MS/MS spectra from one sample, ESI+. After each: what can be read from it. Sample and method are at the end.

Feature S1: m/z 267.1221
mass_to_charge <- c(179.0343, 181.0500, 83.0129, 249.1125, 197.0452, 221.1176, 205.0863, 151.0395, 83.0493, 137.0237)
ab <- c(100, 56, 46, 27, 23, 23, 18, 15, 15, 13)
label <- c("C9H7O4+ (C5H12O lost)", "C9H9O4+ (C5H10O lost)", "C4H3O2+ (C10H16O3 lost)", "C14H17O4+ (H2O lost)", "C9H9O5+ (C5H10 lost)", "C13H17O3+ (CH2O2 lost)", "C12H13O3+ (C2H6O2 lost)", "C8H7O3+ (C6H12O2 lost)", "C5H7O+ (C9H12O4 lost)", "C7H5O3+ (C7H14O2 lost)")
Annotation: The ion is C14H19O5+. (p = 1.00). Observed at 9.3 min.

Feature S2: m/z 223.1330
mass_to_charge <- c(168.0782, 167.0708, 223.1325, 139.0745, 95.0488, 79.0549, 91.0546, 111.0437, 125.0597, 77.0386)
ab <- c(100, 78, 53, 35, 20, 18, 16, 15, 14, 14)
label <- c("C9H12O3+•", "C9H11O3+ (C4H8 lost)", "C13H19O3+ precursor", "C8H11O2+ (C5H8O lost)", "C6H7O+ (C7H12O2 lost)", "C6H7+ (C7H12O3 lost)", "C7H7+ (C6H12O3 lost)", "C6H7O2+ (C7H12O lost)", "C7H9O2+ (C6H10O lost)", "C6H5+ (C7H14O3 lost)")
Annotation: The ion is C13H19O3+. (p = 0.96). Observed at 9.5 min.

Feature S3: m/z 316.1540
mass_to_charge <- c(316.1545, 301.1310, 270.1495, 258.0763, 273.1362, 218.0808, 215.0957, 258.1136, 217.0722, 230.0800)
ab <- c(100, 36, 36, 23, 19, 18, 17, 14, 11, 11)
label <- c("C18H22NO4+ precursor", "C17H19NO4+•", "C17H20NO2+ (CH2O2 lost)", "C14H12NO4+ (C4H10 lost)", "C16H19NO3+•", "C12H12NO3+ (C6H10O lost)", NA, "C15H16NO3+ (C3H6O lost)", NA, "C13H12NO3+ (C5H10O lost)")
Annotation: Likely formula C18H21NO4 ([M+H]+, ion C18H22NO4+). (p = 0.84). Observed at 9.5 min.

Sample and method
Species: Penicillium chrysogenum
Mass spectrometer: impact II
Study design: A set of extracts from Amazonian fungal strains (endophytes, soil and sediment fungi) analyzed by LC-MS on an Impact II instrument. Runs are different species, with no treatment groups.
Preparation in this study: Fungal extracts analyzed on a Bruker Impact II QTOF mass spectrometer.
Material: fungal extract
Data set: Set of Amazonian fungal strains part 3
